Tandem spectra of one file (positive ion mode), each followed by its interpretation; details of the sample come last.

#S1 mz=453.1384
>50%: 123.0441 [C7H7O2+]; 139.0388 [C7H7O3+]
10-50%: 147.0439 [C9H7O2+]; 165.0546 [C9H9O3+]; 291.0861 [C15H15O6+ loss of C6H10O5]
<10%: 85.0297; 97.0297; 124.0488; 127.0402; 140.0442; 140.0698; 151.0402; 163.0406; 166.0599; 207.0681; 225.1121; 273.0786; 292.0931
Assignment: Likely formula C21H24O11 ([M+H]+, ion C21H25O11+). Class: Flavonoids. tR 76 s.
Possible structures for C21H24O11 [M+H]+ (probability): Catechin 7-O-glucopyranoside, OCC1OC(Oc2cc(O)c3c(c2)OC(c2ccc(O)c(O)c2)C(O)C3)C(O)C(O)C1O: 0.50; Catechin-5-O-glucoside, OCC1OC(Oc2cc(O)cc3c2CC(O)C(c2ccc(O)c(O)c2)O3)C(O)C(O)C1O: 0.17; Catechin 4'-O-glucopyranoside, OCC1OC(Oc2ccc(C3Oc4cc(O)cc(O)c4CC3O)cc2O)C(O)C(O)C1O: 0.07; Catechin 3'-glucoside, OCC1OC(Oc2cc(C3Oc4cc(O)cc(O)c4CC3O)ccc2O)C(O)C(O)C1O: 0.05; something else: 0.21

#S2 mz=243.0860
>50%: 140.0466 [C7H8O3+•]; 155.0701 [C8H11O3+ loss of C3H4O3]; 181.0493 [C9H9O4+ loss of C2H6O2]
10-50%: 95.0495 [C6H7O+ loss of C5H8O5]; 102.0916; 109.0650 [C7H9O+ loss of C4H6O5]; 123.0441 [C7H7O2+ loss of C4H8O4]; 137.0596 [C8H9O2+ loss of C3H6O4]; 156.0735; 165.0544 [C9H9O3+ loss of C2H6O3]; 179.0701 [C10H11O3+ loss of CH2O2 + H2O]; 193.0494 [C10H9O4+ loss of CH6O2]; 193.1384; 195.0652 [C10H11O4+ loss of CH4O2]; 197.0806 [C10H13O4+ loss of CH2O2]; 207.0649 [C11H11O4+ loss of 2 H2O]; 225.0752 [C11H13O5+ loss of H2O]; 243.0861 [precursor]
Assignment: Likely formula C11H14O6 ([M+H]+, ion C11H15O6+). Class: Organooxygen compounds. tR 80 s.
Possible structures for C11H14O6 [M+H]+ (probability): 2,3-dihydroxy-1-(4-hydroxy-3,5-dimethoxyphenyl)propan-1-one, COc1cc(C(=O)C(O)CO)cc(OC)c1O: 0.48; methyl 2-hydroxy-2-(4-hydroxy-3,5-dimethoxyphenyl)acetate, COC(=O)C(O)c1cc(OC)c(O)c(OC)c1: 0.04; something else: 0.48

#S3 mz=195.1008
>50%: 195.1010 [precursor]
10-50%: 89.0602; 93.0702 [C7H9+ loss of C4H6O3]; 95.0496 [C6H7O+ loss of C5H8O2]; 105.0701 [C8H9+ loss of C3H6O3]; 107.0858 [C8H11+ loss of C3H4O3]; 109.0650 [C7H9O+ loss of C4H6O2]; 123.0805; 131.0855 [C10H11+ loss of CH2O2 + H2O]; 133.1011 [C10H13+ loss of CH2O3]; 135.0439 [C8H7O2+ loss of C3H8O]; 135.0804; 137.0597 [C8H9O2+ loss of C3H6O]; 149.0960; 151.0752 [C9H11O2+ loss of C2H4O]; 153.0910 [C9H13O2+ loss of C2H2O]; 177.0908 [C11H13O2+ loss of H2O]; 179.0690
Assignment: The ion is C11H15O3+. tR 80 s.

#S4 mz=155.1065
>50%: 95.0496 [C6H7O+ loss of C3H8O]; 97.0652 [C6H9O+ loss of C3H6O]; 155.1065 [precursor]
10-50%: 81.0704 [C6H9+ loss of C3H6O2]; 85.0653 [C5H9O+ loss of C4H6O]; 93.0703 [C7H9+ loss of C2H6O2]; 95.0859 [C7H11+ loss of C2H4O2]; 99.0444 [C5H7O2+ loss of C4H8]; 109.0650 [C7H9O+ loss of C2H6O]; 109.1014 [C8H13+ loss of CH2O2]; 111.0443 [C6H7O2+ loss of C3H8]; 111.0807 [C7H11O+ loss of C2H4O]; 113.9639; 127.0754 [C7H11O2+ loss of C2H4]; 131.9742; 137.0597; 137.0961 [C9H13O+ loss of H2O]; 139.0752 [C8H11O2+ loss of CH4]
Assignment: The ion is C9H15O2+. tR 80 s.

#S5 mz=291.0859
>50%: 123.0442 [C7H7O2+ loss of C8H8O4]; 139.0389 [C7H7O3+ loss of C8H8O3]
10-50%: 147.0440 [C9H7O2+ loss of C6H8O4]; 165.0544 [C9H9O3+ loss of C6H6O3]; 207.0651 [C11H11O4+ loss of C4H4O2]; 259.1149
<10%: 95.0503; 99.0454; 124.0487; 136.0771; 140.0421; 151.0411; 151.0774; 161.0595 [C10H9O2+ loss of C5H6O4]; 163.0409; 179.0702 [C10H11O3+ loss of C5H4O3]; 247.1118; 291.0872 [precursor]
Assignment: Putatively epicatechin (C15H14O6, [M+H]+): Oc1cc(O)c2c(c1)OC(c1ccc(O)c(O)c1)C(O)C2 Alternative with the same formula: 3`,4,4`,5,7-Pentahydroxyflavan (Oc1cc(O)c2c(c1)OC(c1ccc(O)c(O)c1)CC2O). (Flavonoids). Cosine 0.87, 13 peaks. Possibly an in-source product of S1. tR 80 s.

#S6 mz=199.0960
>50%: 95.0495 [C6H7O+ loss of C4H8O3]; 181.0857 [C10H13O3+ loss of H2O]
10-50%: 93.0703 [C7H9+ loss of C3H6O4]; 97.0651 [C6H9O+ loss of C4H6O3]; 99.0444 [C5H7O2+ loss of C5H8O2]; 102.0916; 111.0806 [C7H11O+ loss of C3H4O3]; 121.0650 [C8H9O+ loss of C2H6O3]; 135.0803; 139.0753 [C8H11O2+ loss of C2H4O2]; 140.0466 [C7H8O3+•]; 141.0907 [C8H13O2+ loss of C2H2O2]; 153.0908 [C9H13O2+ loss of CH2O2]; 154.1223; 155.0702 [C8H11O3+ loss of C2H4O]; 163.0751 [C10H11O2+ loss of 2 H2O]; 182.0896; 199.0950 [precursor]
Assignment: The ion is C10H15O4+. tR 81 s.

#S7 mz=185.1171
>50%: 85.0653 [C5H9O+ loss of C5H8O2]; 107.0857 [C8H11+ loss of C2H6O3]; 109.0650 [C7H9O+ loss of C3H8O2]; 125.0961
10-50%: 79.0547 [C6H7+ loss of C4H10O3]; 81.0704 [C6H9+ loss of C4H8O3]; 93.0702 [C7H9+ loss of C3H8O3]; 95.0859 [C7H11+ loss of C3H6O3]; 97.0651 [C6H9O+ loss of C4H8O2]; 111.0806 [C7H11O+ loss of C3H6O2]; 121.1013; 123.0805; 125.0597 [C7H9O2+ loss of C3H8O]; 141.0926; 149.0958; 151.0753 [C9H11O2+ loss of CH6O]; 153.0544; 167.1065 [C10H15O2+ loss of H2O]
Assignment: The ion is C10H17O3+. tR 81 s.

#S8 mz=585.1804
>50%: 139.0389 [C7H7O3+]; 291.0859 [C15H15O6+]
10-50%: 123.0442 [C7H7O2+]; 147.0439 [C9H7O2+]; 165.0546 [C9H9O3+]; 383.1312
<10%: 85.0295; 97.0298; 124.0493; 140.0423; 140.0697; 151.0391 [C8H7O3+]; 181.0515; 207.0683; 225.1131; 271.0845; 273.0751 [C15H13O5+]; 292.0897
Assignment: Likely formula C26H32O15 ([M+H]+, ion C26H33O15+). Class: Flavonoids. tR 85 s.

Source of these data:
Listed for the study as a whole: Homo sapiens, environmental samples
MS platform: Orbitrap (Q-Exactive)
Preparation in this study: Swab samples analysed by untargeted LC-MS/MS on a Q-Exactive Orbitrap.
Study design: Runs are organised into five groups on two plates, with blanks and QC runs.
This injection: material: swab
